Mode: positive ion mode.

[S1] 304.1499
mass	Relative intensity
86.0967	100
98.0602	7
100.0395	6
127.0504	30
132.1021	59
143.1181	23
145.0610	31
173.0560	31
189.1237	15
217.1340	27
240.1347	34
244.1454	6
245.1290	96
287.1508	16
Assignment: Ion C12H22N3O6+, likely [M+H]+ of C12H21N3O6; structure open. Likely class: Polypeptides. Observed at 0.9 min.
Assigned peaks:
86.0967 C5H12N+
98.0602 C5H8NO+
100.0395 C4H6NO2+
127.0504 C5H7N2O2+ loss of C7H15NO4
132.1021 C6H14NO2+ loss of C6H8N2O4
143.1181 C7H15N2O+ loss of C5H7NO5
145.0610 C5H9N2O3+ loss of C7H13NO3
173.0560 C6H9N2O4+ loss of C6H13NO2
189.1237 C8H17N2O3+ loss of C4H5NO3
240.1347 C11H18N3O3+ loss of CH2O2 + H2O
Ranked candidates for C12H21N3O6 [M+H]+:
Asp-Gly-Leu, CC(C)CC(NC(=O)CNC(=O)C(N)CC(=O)O)C(=O)O, p=0.16
Asp-Gly-Ile, CCC(C)C(NC(=O)CNC(=O)C(N)CC(=O)O)C(=O)O, p=0.09
not listed, p=0.75

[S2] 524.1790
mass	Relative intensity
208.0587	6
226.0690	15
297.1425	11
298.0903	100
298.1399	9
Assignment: Unassigned. Observed at 0.6 min.

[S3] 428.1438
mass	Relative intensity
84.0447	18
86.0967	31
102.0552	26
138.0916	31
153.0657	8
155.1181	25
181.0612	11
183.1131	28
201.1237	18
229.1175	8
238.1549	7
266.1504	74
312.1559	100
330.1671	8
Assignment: Ion C14H27N3O10P+, likely [M+H]+ of C14H26N3O10P; structure open. Observed at 0.9 min.
Assigned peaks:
84.0447 C4H6NO+
86.0967 C5H12N+
102.0552 C4H8NO2+
138.0916 C8H12NO+
153.0657 C7H9N2O2+
155.1181 C8H15N2O+
181.0612 C8H9N2O3+
183.1131 C9H15N2O2+
201.1237 C9H17N2O3+
229.1175 C10H17N2O4+ loss of C4H10NO6P
238.1549 C12H20N3O2+ loss of C2H7O8P
266.1504 C13H20N3O3+ loss of CH7O7P
312.1559 C12H27NO6P+ loss of C2N2O4
330.1671 C14H24N3O6+ loss of H3PO4
Ranked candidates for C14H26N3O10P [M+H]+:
CCC(C)C(NC(=O)C(COP(=O)(O)O)NC(=O)C(N)CCC(=O)O)C(=O)O (in silico), p=0.10
CC(C)CC(NC(=O)C(COP(=O)(O)O)NC(=O)C(N)CCC(=O)O)C(=O)O (in silico), p=0.06
not listed, p=0.84

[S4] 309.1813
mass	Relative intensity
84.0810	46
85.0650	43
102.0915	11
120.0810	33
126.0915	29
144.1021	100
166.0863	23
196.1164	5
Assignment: Best ion formula, uncertain: C16H25N2O4+. Observed at 0.6 min.
Assigned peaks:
84.0810 C5H10N+
85.0650 C5H9O+
102.0915 C5H12NO+
120.0810 C8H10N+ loss of C8H15NO4
126.0915 C7H12NO+ loss of C9H13NO3
144.1021 C7H14NO2+ loss of C9H11NO2
166.0863 C9H12NO2+ loss of C7H13NO2

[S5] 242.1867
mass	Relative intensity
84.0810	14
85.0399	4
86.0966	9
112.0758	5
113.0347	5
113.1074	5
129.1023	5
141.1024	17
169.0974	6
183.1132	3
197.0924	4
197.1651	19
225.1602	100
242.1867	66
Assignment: Ion C12H24N3O2+, likely [M+H]+ of C12H23N3O2; structure open. Observed at 0.9 min.
Assigned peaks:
84.0810 C5H10N+ loss of C7H14N2O2
85.0399 C3H5N2O+ loss of C9H19NO
86.0966 C5H12N+ loss of C7H12N2O2
112.0758 C6H10NO+ loss of C6H14N2O
113.0347 C4H5N2O2+ loss of C8H19N
113.1074 C6H13N2+ loss of C6H11NO2
129.1023 C6H13N2O+ loss of C6H11NO
141.1024 C7H13N2O+ loss of C5H11NO
169.0974 C8H13N2O2+ loss of C4H11N
197.1651 C11H21N2O+ loss of CH3NO
225.1602 C12H21N2O2+ loss of NH3
242.1867 C12H24N3O2+ (precursor)
Ranked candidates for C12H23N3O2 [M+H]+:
3-(4-aminobutyl)-6-(2-methylpropyl)piperazine-2,5-dione, CC(C)CC1NC(=O)C(CCCCN)NC1=O, p=0.40
3-(4-aminobutyl)-6-[(2S)-butan-2-yl]piperazine-2,5-dione, CCC(C)C1NC(=O)C(CCCCN)NC1=O (in silico), p=0.10
not listed, p=0.50

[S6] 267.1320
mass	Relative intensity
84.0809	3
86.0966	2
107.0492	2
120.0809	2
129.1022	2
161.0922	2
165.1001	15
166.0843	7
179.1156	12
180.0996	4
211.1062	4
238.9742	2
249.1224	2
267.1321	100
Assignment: Ion C11H20N2NaO4+, likely [M+Na]+ of C11H20N2O4; structure open. Likely class: Carboxylic acids and derivatives. Observed at 0.7 min.
Assigned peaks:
84.0809 C5H10N+ loss of C6H10NNaO4
86.0966 C5H12N+ loss of C6H8NNaO4
107.0492 C7H7O+ loss of C4H13N2NaO3
120.0809 C8H10N+ loss of C3H10NNaO4
129.1022 C6H13N2O+ loss of C5H7NaO3
161.0922 C6H13N2O3+ loss of C5H7NaO
165.1001 C7H14N2NaO+ loss of C4H6O3
166.0843 C7H13NNaO2+ loss of C4H7NO2
179.1156 C8H16N2NaO+ loss of C3H4O3
180.0996 C8H15NNaO2+ loss of C3H5NO2
211.1062 C8H16N2NaO3+ loss of C3H4O
249.1224 C11H18N2NaO3+ loss of H2O
267.1321 C11H20N2NaO4+ (precursor)
Ranked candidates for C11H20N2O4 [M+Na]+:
CCC(=O)NC(CCCCNC(C)=O)C(=O)O (in silico), p=0.14
not listed, p=0.86

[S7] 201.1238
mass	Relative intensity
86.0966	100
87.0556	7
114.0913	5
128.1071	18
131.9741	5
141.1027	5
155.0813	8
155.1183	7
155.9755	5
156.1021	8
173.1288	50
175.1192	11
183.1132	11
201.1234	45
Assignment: Ion formula C9H17N2O3+; adduct and structure open. Likely class: Carboxylic acids and derivatives. May be an in-source fragment. Observed at 0.8 min.
Assigned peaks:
86.0966 C5H12N+ loss of C4H5NO3
87.0556 C3H7N2O+ loss of C6H10O2
114.0913 C6H12NO+ loss of C3H5NO2
128.1071 C7H14NO+ loss of C2H3NO2
141.1027 C7H13N2O+ loss of C2H4O2
155.0813 C7H11N2O2+ loss of C2H6O
155.1183 C8H15N2O+ loss of CH2O2
156.1021 C8H14NO2+ loss of CH3NO
173.1288 C8H17N2O2+ loss of CO
183.1132 C9H15N2O2+ loss of H2O
201.1234 C9H17N2O3+ (precursor)

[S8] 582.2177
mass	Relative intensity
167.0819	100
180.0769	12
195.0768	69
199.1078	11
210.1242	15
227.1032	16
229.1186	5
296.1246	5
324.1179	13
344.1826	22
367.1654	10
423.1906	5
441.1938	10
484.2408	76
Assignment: Ion C21H37N5O12P+, likely [M+H]+ of C21H36N5O12P; structure open. Observed at 0.9 min.
Assigned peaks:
167.0819 C8H11N2O2+
180.0769 C8H10N3O2+
195.0768 C9H11N2O3+
199.1078 C9H15N2O3+
210.1242 C10H16N3O2+
227.1032 C10H15N2O4+
229.1186 C10H17N2O4+
423.1906 C17H32N2O8P+ loss of C4H5N3O4
484.2408 C21H34N5O8+ loss of H3PO4

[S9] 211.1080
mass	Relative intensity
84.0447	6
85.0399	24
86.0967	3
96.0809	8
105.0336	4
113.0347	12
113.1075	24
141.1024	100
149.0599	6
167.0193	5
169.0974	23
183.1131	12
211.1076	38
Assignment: Ion formula C10H15N2O3+; adduct and structure open. Likely class: Carboxylic acids and derivatives. Observed at 0.8 min.
Assigned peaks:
84.0447 C4H6NO+ loss of C6H9NO2
85.0399 C3H5N2O+ loss of C7H10O2
96.0809 C6H10N+ loss of C4H5NO3
105.0336 C7H5O+ loss of C3H10N2O2
113.0347 C4H5N2O2+ loss of C6H10O
113.1075 C6H13N2+ loss of C4H2O3
141.1024 C7H13N2O+ loss of C3H2O2
149.0599 C9H9O2+ loss of CH6N2O
169.0974 C8H13N2O2+ loss of C2H2O
183.1131 C9H15N2O2+ loss of CO
211.1076 C10H15N2O3+ (precursor)

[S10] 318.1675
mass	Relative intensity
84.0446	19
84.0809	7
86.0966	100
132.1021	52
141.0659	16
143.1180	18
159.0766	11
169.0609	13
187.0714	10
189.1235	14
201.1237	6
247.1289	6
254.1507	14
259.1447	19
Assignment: Ion C13H24N3O6+, likely [M+H]+ of C13H23N3O6; structure open. Observed at 0.8 min.
Assigned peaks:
84.0446 C4H6NO+
84.0809 C5H10N+
86.0966 C5H12N+
132.1021 C6H14NO2+ loss of C7H10N2O4
141.0659 C6H9N2O2+ loss of C7H15NO4
143.1180 C7H15N2O+ loss of C6H9NO5
159.0766 C6H11N2O3+ loss of C7H13NO3
169.0609 C7H9N2O3+ loss of C6H15NO3
187.0714 C7H11N2O4+ loss of C6H13NO2
189.1235 C8H17N2O3+ loss of C5H7NO3
201.1237 C9H17N2O3+ loss of C4H7NO3
247.1289 C10H19N2O5+ loss of C3H5NO
254.1507 C12H20N3O3+ loss of CH2O2 + H2O
Ranked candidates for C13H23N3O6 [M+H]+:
Glu-Gly-Ile, CCC(C)C(NC(=O)CNC(=O)C(N)CCC(=O)O)C(=O)O, p=0.06
Glu-Gly-Leu, CC(C)CC(NC(=O)CNC(=O)C(N)CCC(=O)O)C(=O)O, p=0.05
not listed, p=0.89

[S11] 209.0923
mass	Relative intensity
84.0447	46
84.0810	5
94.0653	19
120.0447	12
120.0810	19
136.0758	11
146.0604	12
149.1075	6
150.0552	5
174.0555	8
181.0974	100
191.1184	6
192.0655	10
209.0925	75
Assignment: Ion formula C10H13N2O3+; adduct and structure open. Observed at 0.7 min.
Assigned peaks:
84.0447 C4H6NO+ loss of C6H7NO2
84.0810 C5H10N+ loss of C5H3NO3
94.0653 C6H8N+ loss of C4H5NO3
120.0447 C7H6NO+ loss of C3H7NO2
120.0810 C8H10N+ loss of C2H3NO3
136.0758 C8H10NO+ loss of C2H3NO2
146.0604 C9H8NO+ loss of CH5NO2
150.0552 C8H8NO2+ loss of C2H5NO
174.0555 C10H8NO2+ loss of H2O + NH3
181.0974 C9H13N2O2+ loss of CO
192.0655 C10H10NO3+ loss of NH3
209.0925 C10H13N2O3+ (precursor)

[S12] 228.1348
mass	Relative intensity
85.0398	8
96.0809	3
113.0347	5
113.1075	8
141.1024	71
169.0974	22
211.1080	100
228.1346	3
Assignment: Ion C10H18N3O3+, likely [M+H]+ of C10H17N3O3; structure open. Likely class: Carboxylic acids and derivatives. Observed at 0.8 min.
Assigned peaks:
85.0398 C3H5N2O+ loss of C7H13NO2
113.0347 C4H5N2O2+ loss of C6H13NO
113.1075 C6H13N2+ loss of C4H5NO3
141.1024 C7H13N2O+ loss of C3H5NO2
169.0974 C8H13N2O2+ loss of C2H5NO
211.1080 C10H15N2O3+ loss of NH3
228.1346 C10H18N3O3+ (precursor)
Ranked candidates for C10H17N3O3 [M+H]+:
Cordycedipeptide A, CCC(C)C1NC(=O)C(CC(N)=O)NC1=O, p=0.39
CC(C)CC1NC(=O)C(CC(N)=O)NC1=O, p=0.20
not listed, p=0.41

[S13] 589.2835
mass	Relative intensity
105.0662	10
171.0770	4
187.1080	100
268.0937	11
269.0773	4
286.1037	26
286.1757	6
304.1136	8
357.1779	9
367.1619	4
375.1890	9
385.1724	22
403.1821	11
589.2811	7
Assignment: Ion C24H41N6O11+, likely [M+H]+ of C24H40N6O11; structure open. Likely class: Carboxylic acids and derivatives. Observed at 0.9 min.
Assigned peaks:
105.0662 C3H9N2O2+
187.1080 C8H15N2O3+
268.0937 C11H14N3O5+
286.1037 C11H16N3O6+
286.1757 C13H24N3O4+
357.1779 C15H25N4O6+
403.1821 C16H27N4O8+ loss of C8H14N2O3
589.2811 C24H41N6O11+ (precursor)
Ranked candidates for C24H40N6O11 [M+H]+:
CC(NC(=O)C1CCCN1C(=O)C(NC(=O)C(NC(=O)C(CC(=O)O)NC(=O)C(N)CO)C(C)O)C(C)C)C(=O)O (in silico), p=0.11
not listed, p=0.89

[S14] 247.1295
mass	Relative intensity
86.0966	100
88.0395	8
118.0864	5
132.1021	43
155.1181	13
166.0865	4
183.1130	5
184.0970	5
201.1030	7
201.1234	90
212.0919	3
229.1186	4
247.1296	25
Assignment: Ion formula C10H19N2O5+; adduct and structure open. Observed at 0.8 min.
Assigned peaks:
86.0966 C5H12N+ loss of C5H7NO5
88.0395 C3H6NO2+ loss of C7H13NO3
118.0864 C5H12NO2+ loss of C5H7NO3
132.1021 C6H14NO2+ loss of C4H5NO3
155.1181 C8H15N2O+ loss of C2H4O4
183.1130 C9H15N2O2+ loss of CH2O2 + H2O
184.0970 C9H14NO3+ loss of CH5NO2
201.1234 C9H17N2O3+ loss of CH2O2
229.1186 C10H17N2O4+ loss of H2O
247.1296 C10H19N2O5+ (precursor)

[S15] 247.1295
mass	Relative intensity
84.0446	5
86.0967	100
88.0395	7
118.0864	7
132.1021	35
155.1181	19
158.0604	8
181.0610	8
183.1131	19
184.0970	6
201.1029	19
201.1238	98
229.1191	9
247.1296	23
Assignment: Ion C10H19N2O5+, likely [M+H]+ of C10H18N2O5; structure open. Observed at 0.7 min.
Assigned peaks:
84.0446 C4H6NO+ loss of C6H13NO4
86.0967 C5H12N+ loss of C5H7NO5
88.0395 C3H6NO2+ loss of C7H13NO3
118.0864 C5H12NO2+ loss of C5H7NO3
132.1021 C6H14NO2+ loss of C4H5NO3
155.1181 C8H15N2O+ loss of C2H4O4
158.0604 C10H8NO+ loss of H11NO4
181.0610 C8H9N2O3+ loss of C2H10O2
183.1131 C9H15N2O2+ loss of CH2O2 + H2O
184.0970 C9H14NO3+ loss of CH5NO2
201.1238 C9H17N2O3+ loss of CH2O2
229.1191 C10H17N2O4+ loss of H2O
247.1296 C10H19N2O5+ (precursor)
Ranked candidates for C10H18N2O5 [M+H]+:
beta-Aspartylleucine, CC(C)CC(NC(=O)CC(N)C(=O)O)C(=O)O, p=0.43
Asp-Ile, CCC(C)C(NC(=O)C(N)CC(=O)O)C(=O)O, p=0.03
not listed, p=0.54

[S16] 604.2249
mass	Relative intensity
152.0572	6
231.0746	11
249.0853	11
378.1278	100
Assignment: Not annotated. Observed at 0.6 min.

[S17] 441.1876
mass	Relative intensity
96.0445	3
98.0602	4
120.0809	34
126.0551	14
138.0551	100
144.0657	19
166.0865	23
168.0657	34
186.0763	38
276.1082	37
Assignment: Ion C20H29N2O9+, likely [M+H]+ of C20H28N2O9; structure open. Observed at 0.5 min.
Assigned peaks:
98.0602 C5H8NO+
120.0809 C8H10N+
126.0551 C6H8NO2+
138.0551 C7H8NO2+
144.0657 C6H10NO3+
166.0865 C9H12NO2+
168.0657 C8H10NO3+
186.0763 C8H12NO4+
276.1082 C11H18NO7+ loss of C9H11NO2

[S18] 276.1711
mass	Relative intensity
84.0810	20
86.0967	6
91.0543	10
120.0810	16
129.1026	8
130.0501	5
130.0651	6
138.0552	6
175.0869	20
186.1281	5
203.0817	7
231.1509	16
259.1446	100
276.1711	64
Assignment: Ion formula C15H22N3O2+; adduct and structure open. Likely class: Carboxylic acids and derivatives. Observed at 0.9 min.
Assigned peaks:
84.0810 C5H10N+ loss of C10H12N2O2
86.0967 C5H12N+ loss of C10H10N2O2
91.0543 C7H7+ loss of C8H15N3O2
120.0810 C8H10N+ loss of C7H12N2O2
129.1026 C6H13N2O+ loss of C9H9NO
130.0651 C9H8N+ loss of C6H14N2O2
138.0552 C7H8NO2+ loss of C8H14N2
175.0869 C10H11N2O+ loss of C5H11NO
186.1281 C13H16N+ loss of C2H6N2O2
203.0817 C11H11N2O2+ loss of C4H11N
259.1446 C15H19N2O2+ loss of NH3
276.1711 C15H22N3O2+ (precursor)
Ranked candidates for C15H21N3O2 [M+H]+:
3-(4-aminobutyl)-6-benzylpiperazine-2,5-dione, NCCCCC1NC(=O)C(Cc2ccccc2)NC1=O, p=0.41
not listed, p=0.59

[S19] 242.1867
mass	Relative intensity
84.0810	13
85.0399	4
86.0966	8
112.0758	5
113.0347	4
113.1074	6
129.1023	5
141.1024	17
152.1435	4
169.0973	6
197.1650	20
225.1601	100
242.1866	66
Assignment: Ion C12H24N3O2+, likely [M+H]+ of C12H23N3O2; structure open. Observed at 0.7 min.
Assigned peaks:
84.0810 C5H10N+ loss of C7H14N2O2
85.0399 C3H5N2O+ loss of C9H19NO
86.0966 C5H12N+ loss of C7H12N2O2
112.0758 C6H10NO+ loss of C6H14N2O
113.1074 C6H13N2+ loss of C6H11NO2
129.1023 C6H13N2O+ loss of C6H11NO
141.1024 C7H13N2O+ loss of C5H11NO
169.0973 C8H13N2O2+ loss of C4H11N
197.1650 C11H21N2O+ loss of CH3NO
225.1601 C12H21N2O2+ loss of NH3
242.1866 C12H24N3O2+ (precursor)
Ranked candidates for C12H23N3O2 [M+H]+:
3-(4-aminobutyl)-6-(2-methylpropyl)piperazine-2,5-dione, CC(C)CC1NC(=O)C(CCCCN)NC1=O, p=0.40
3-(4-aminobutyl)-6-[(2S)-butan-2-yl]piperazine-2,5-dione, CCC(C)C1NC(=O)C(CCCCN)NC1=O (in silico), p=0.10
not listed, p=0.50

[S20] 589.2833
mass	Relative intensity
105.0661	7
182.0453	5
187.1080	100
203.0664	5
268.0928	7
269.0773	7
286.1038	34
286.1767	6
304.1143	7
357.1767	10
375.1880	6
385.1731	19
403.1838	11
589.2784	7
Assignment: Ion C24H41N6O11+, likely [M+H]+ of C24H40N6O11; structure open. Observed at 0.8 min.
Assigned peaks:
105.0661 C3H9N2O2+
187.1080 C8H15N2O3+
203.0664 C7H11N2O5+
268.0928 C11H14N3O5+
286.1038 C11H16N3O6+
286.1767 C13H24N3O4+
304.1143 C11H18N3O7+
385.1731 C16H25N4O7+
403.1838 C16H27N4O8+ loss of C8H14N2O3
589.2784 C24H41N6O11+ (precursor)
Ranked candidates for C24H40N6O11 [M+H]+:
CC(NC(=O)C1CCCN1C(=O)C(NC(=O)C(NC(=O)C(CC(=O)O)NC(=O)C(N)CO)C(C)O)C(C)C)C(=O)O (in silico), p=0.11
not listed, p=0.89

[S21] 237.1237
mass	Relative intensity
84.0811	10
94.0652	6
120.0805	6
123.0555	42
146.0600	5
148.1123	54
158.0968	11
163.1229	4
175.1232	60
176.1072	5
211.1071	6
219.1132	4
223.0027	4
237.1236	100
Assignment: Ion C12H17N2O3+, likely [M+H]+ of C12H16N2O3; structure open. Observed at 0.8 min.
Assigned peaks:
84.0811 C5H10N+ loss of C7H7NO3
94.0652 C6H8N+ loss of C6H9NO3
120.0805 C8H10N+ loss of C4H7NO3
123.0555 C6H7N2O+ loss of C6H10O2
146.0600 C9H8NO+ loss of C3H9NO2
148.1123 C10H14N+ loss of C2H3NO3
158.0968 C11H12N+ loss of CH5NO3
163.1229 C10H15N2+ loss of C2H2O3
175.1232 C11H15N2+ loss of CH2O3
176.1072 C11H14NO+ loss of CH3NO2
211.1071 C10H15N2O3+ loss of C2H2
219.1132 C12H15N2O2+ loss of H2O
237.1236 C12H17N2O3+ (precursor)

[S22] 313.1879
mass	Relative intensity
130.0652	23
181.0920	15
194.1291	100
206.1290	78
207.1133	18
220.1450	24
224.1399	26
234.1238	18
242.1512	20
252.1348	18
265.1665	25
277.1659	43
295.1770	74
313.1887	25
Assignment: Ion C14H25N4O4+, likely [M+H]+ of C14H24N4O4; structure open. Likely class: Carboxylic acids and derivatives. Observed at 0.8 min.
Assigned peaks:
130.0652 C9H8N+ loss of C5H17N3O4
194.1291 C10H16N3O+ loss of C4H9NO3
206.1290 C11H16N3O+ loss of C3H9NO3
207.1133 C11H15N2O2+ loss of C3H10N2O2
220.1450 C12H18N3O+ loss of C2H7NO3
224.1399 C11H18N3O2+ loss of C3H7NO2
234.1238 C12H16N3O2+ loss of C2H9NO2
252.1348 C12H18N3O3+ loss of C2H7NO
265.1665 C13H21N4O2+ loss of CH4O2
277.1659 C14H21N4O2+ loss of 2 H2O
295.1770 C14H23N4O3+ loss of H2O
313.1887 C14H25N4O4+ (precursor)

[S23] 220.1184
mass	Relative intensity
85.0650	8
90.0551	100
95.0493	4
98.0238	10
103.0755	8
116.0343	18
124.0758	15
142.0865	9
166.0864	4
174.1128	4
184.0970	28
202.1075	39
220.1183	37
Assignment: pantothenic acid, C9H17NO5, [M+H]+, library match (level 2). SMILES C(O)C(C)(C)C(O)C(=O)NCCC(=O)O Isomers are not excluded. Observed at 0.6 min.
Assigned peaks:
85.0650 C5H9O+ loss of C4H9NO4
90.0551 C3H8NO2+ loss of C6H10O3
95.0493 C6H7O+ loss of C3H11NO4
98.0238 C4H4NO2+ loss of C5H14O3
103.0755 C5H11O2+ from *C(O)C(C)(C)CO
116.0343 C4H6NO3+ from *C(=O)NCCC(=O)O
124.0758 C7H10NO+ loss of C2H8O4
142.0865 C7H12NO2+ loss of C2H6O3
166.0864 C9H12NO2+ loss of 3 H2O
174.1128 C8H16NO3+ loss of CH2O2
184.0970 C9H14NO3+ loss of 2 H2O
202.1075 C9H16NO4+ loss of H2O
220.1183 C9H18NO5+ (precursor)

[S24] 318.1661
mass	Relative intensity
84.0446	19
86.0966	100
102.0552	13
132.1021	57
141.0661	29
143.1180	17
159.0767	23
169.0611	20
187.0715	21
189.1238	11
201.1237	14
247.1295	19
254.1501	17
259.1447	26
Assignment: Ion C13H24N3O6+, likely [M+H]+ of C13H23N3O6; structure open. Likely class: Carboxylic acids and derivatives. Observed at 0.9 min.
Assigned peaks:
84.0446 C4H6NO+
86.0966 C5H12N+
102.0552 C4H8NO2+
132.1021 C6H14NO2+ loss of C7H10N2O4
141.0661 C6H9N2O2+ loss of C7H15NO4
143.1180 C7H15N2O+ loss of C6H9NO5
159.0767 C6H11N2O3+ loss of C7H13NO3
169.0611 C7H9N2O3+ loss of C6H15NO3
187.0715 C7H11N2O4+ loss of C6H13NO2
189.1238 C8H17N2O3+ loss of C5H7NO3
201.1237 C9H17N2O3+ loss of C4H7NO3
247.1295 C10H19N2O5+ loss of C3H5NO
254.1501 C12H20N3O3+ loss of CH2O2 + H2O
Ranked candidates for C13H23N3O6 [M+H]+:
Glu-Gly-Leu, CC(C)CC(NC(=O)CNC(=O)C(N)CCC(=O)O)C(=O)O, p=0.16
Glu-Gly-Ile, CCC(C)C(NC(=O)CNC(=O)C(N)CCC(=O)O)C(=O)O, p=0.08
not listed, p=0.76

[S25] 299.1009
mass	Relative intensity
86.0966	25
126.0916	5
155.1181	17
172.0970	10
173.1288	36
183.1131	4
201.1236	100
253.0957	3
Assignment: Ion C9H20N2O7P+, likely [M+H]+ of C9H19N2O7P; structure open. Likely class: Carboxylic acids and derivatives. Observed at 0.8 min.
Assigned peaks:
86.0966 C5H12N+
126.0916 C7H12NO+ loss of C2H8NO6P
155.1181 C8H15N2O+ loss of CH5O6P
172.0970 C8H14NO3+ loss of CH6NO4P
173.1288 C8H17N2O2+ loss of CH3O5P
201.1236 C9H17N2O3+ loss of H3PO4

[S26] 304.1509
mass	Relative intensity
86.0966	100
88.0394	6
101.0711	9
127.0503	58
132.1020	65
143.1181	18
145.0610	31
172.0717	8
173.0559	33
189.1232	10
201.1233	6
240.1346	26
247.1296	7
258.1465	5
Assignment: Ion C12H22N3O6+, likely [M+H]+ of C12H21N3O6; structure open. Likely class: Polypeptides. Observed at 0.7 min.
Assigned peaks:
86.0966 C5H12N+
88.0394 C3H6NO2+
101.0711 C4H9N2O+
127.0503 C5H7N2O2+ loss of C7H15NO4
132.1020 C6H14NO2+ loss of C6H8N2O4
143.1181 C7H15N2O+ loss of C5H7NO5
145.0610 C5H9N2O3+ loss of C7H13NO3
172.0717 C6H10N3O3+ loss of C6H12O3
173.0559 C6H9N2O4+ loss of C6H13NO2
189.1232 C8H17N2O3+ loss of C4H5NO3
201.1233 C9H17N2O3+ loss of C3H5NO3
240.1346 C11H18N3O3+ loss of CH2O2 + H2O
247.1296 C10H19N2O5+ loss of C2H3NO
Ranked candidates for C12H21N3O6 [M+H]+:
Asp-Gly-Leu, CC(C)CC(NC(=O)CNC(=O)C(N)CC(=O)O)C(=O)O, p=0.16
Asp-Gly-Ile, CCC(C)C(NC(=O)CNC(=O)C(N)CC(=O)O)C(=O)O, p=0.09
not listed, p=0.75

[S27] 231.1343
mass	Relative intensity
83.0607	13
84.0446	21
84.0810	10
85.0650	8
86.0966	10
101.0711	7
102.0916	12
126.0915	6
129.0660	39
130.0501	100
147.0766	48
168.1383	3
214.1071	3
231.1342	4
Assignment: Ion C10H19N2O4+, likely [M+H]+ of C10H18N2O4; structure open. Likely class: Carboxylic acids and derivatives. Observed at 0.8 min.
Assigned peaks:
83.0607 C4H7N2+ loss of C6H12O4
84.0446 C4H6NO+ loss of C6H13NO3
84.0810 C5H10N+ loss of C5H9NO4
85.0650 C5H9O+ loss of C5H10N2O3
86.0966 C5H12N+ loss of C5H7NO4
101.0711 C4H9N2O+ loss of C6H10O3
102.0916 C5H12NO+ loss of C5H7NO3
126.0915 C7H12NO+ loss of C3H7NO3
129.0660 C5H9N2O2+ loss of C5H10O2
130.0501 C5H8NO3+ loss of C5H11NO
147.0766 C5H11N2O3+ loss of C5H8O
231.1342 C10H19N2O4+ (precursor)
Ranked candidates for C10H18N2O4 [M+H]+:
valerylglutamine, CCCCC(=O)NC(CCC(N)=O)C(=O)O, p=0.29
isovalerylglutamine, CC(C)CC(=O)NC(CCC(N)=O)C(=O)O, p=0.10
not listed, p=0.61

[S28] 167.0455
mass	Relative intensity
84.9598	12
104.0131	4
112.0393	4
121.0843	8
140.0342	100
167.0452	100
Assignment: Ion C7H7N2O3+, likely [M+H]+ of C7H6N2O3; structure open. Likely class: Pyridines and derivatives. Observed at 0.9 min.
Assigned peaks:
140.0342 C6H6NO3+ loss of HCN
167.0452 C7H7N2O3+ (precursor)
Ranked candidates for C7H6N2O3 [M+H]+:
6-carbamoylpyridine-2-carboxylic acid, NC(=O)c1cccc(C(=O)O)n1, p=0.12
2-carbamoylpyridine-4-carboxylic acid, NC(=O)c1cc(C(=O)O)ccn1, p=0.08
not listed, p=0.80

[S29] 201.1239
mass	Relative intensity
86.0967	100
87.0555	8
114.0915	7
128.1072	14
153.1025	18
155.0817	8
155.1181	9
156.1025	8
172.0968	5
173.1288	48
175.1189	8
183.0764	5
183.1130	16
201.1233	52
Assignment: Ion formula C9H17N2O3+; adduct and structure open. Likely class: Carboxylic acids and derivatives. May be an in-source fragment. Observed at 0.7 min.
Assigned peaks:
86.0967 C5H12N+ loss of C4H5NO3
87.0555 C3H7N2O+ loss of C6H10O2
114.0915 C6H12NO+ loss of C3H5NO2
128.1072 C7H14NO+ loss of C2H3NO2
153.1025 C8H13N2O+ loss of CH4O2
155.0817 C7H11N2O2+ loss of C2H6O
155.1181 C8H15N2O+ loss of CH2O2
156.1025 C8H14NO2+ loss of CH3NO
172.0968 C8H14NO3+ loss of CH3N
173.1288 C8H17N2O2+ loss of CO
183.1130 C9H15N2O2+ loss of H2O
201.1233 C9H17N2O3+ (precursor)

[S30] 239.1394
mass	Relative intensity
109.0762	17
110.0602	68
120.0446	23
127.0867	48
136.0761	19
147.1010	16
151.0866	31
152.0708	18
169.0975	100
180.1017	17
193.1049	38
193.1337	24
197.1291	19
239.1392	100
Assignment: Ion formula C12H19N2O3+; adduct and structure open. Observed at 0.6 min.
Assigned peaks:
109.0762 C6H9N2+ loss of C6H10O3
110.0602 C6H8NO+ loss of C6H11NO2
120.0446 C7H6NO+ loss of C5H13NO2
127.0867 C6H11N2O+ loss of C6H8O2
136.0761 C8H10NO+ loss of C4H9NO2
147.1010 C7H15O3+ loss of C5H4N2
151.0866 C8H11N2O+ loss of C4H8O2
152.0708 C8H10NO2+ loss of C4H9NO
169.0975 C8H13N2O2+ loss of C4H6O
180.1017 C10H14NO2+ loss of C2H5NO
193.1337 C11H17N2O+ loss of CH2O2
197.1291 C10H17N2O2+ loss of C2H2O
239.1392 C12H19N2O3+ (precursor)

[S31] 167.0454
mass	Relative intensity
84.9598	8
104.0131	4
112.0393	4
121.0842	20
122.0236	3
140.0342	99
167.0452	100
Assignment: Ion C7H7N2O3+, likely [M+H]+ of C7H6N2O3; structure open. Observed at 0.8 min.
Assigned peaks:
140.0342 C6H6NO3+ loss of HCN
167.0452 C7H7N2O3+ (precursor)
Ranked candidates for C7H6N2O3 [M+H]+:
6-carbamoylpyridine-2-carboxylic acid, NC(=O)c1cccc(C(=O)O)n1, p=0.14
2-carbamoylpyridine-4-carboxylic acid, NC(=O)c1cc(C(=O)O)ccn1, p=0.05
not listed, p=0.81

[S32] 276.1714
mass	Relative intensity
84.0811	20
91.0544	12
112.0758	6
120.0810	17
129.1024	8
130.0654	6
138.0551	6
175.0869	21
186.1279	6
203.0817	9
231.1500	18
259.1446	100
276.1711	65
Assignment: Ion formula C15H22N3O2+; adduct and structure open. Likely class: Carboxylic acids and derivatives. Observed at 0.8 min.
Assigned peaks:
84.0811 C5H10N+ loss of C10H12N2O2
91.0544 C7H7+ loss of C8H15N3O2
112.0758 C6H10NO+ loss of C9H12N2O
120.0810 C8H10N+ loss of C7H12N2O2
129.1024 C6H13N2O+ loss of C9H9NO
130.0654 C9H8N+ loss of C6H14N2O2
138.0551 C7H8NO2+ loss of C8H14N2
175.0869 C10H11N2O+ loss of C5H11NO
186.1279 C13H16N+ loss of C2H6N2O2
203.0817 C11H11N2O2+ loss of C4H11N
231.1500 C14H19N2O+ loss of CH3NO
259.1446 C15H19N2O2+ loss of NH3
276.1711 C15H22N3O2+ (precursor)
Ranked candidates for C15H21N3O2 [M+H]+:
3-(4-aminobutyl)-6-benzylpiperazine-2,5-dione, NCCCCC1NC(=O)C(Cc2ccccc2)NC1=O, p=0.41
not listed, p=0.59

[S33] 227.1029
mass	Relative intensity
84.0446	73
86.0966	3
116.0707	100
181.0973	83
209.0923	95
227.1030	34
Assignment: Ion formula C10H15N2O4+; adduct and structure open. Likely class: Carboxylic acids and derivatives. Observed at 0.6 min.
Assigned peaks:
84.0446 C4H6NO+ loss of C6H9NO3
116.0707 C5H10NO2+ loss of C5H5NO2
181.0973 C9H13N2O2+ loss of CH2O2
209.0923 C10H13N2O3+ loss of H2O
227.1030 C10H15N2O4+ (precursor)

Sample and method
Source: Bacillus subtilis
Instrument: Q Exactive
Data set: Bacillus-Fungus interaction IV
MassIVE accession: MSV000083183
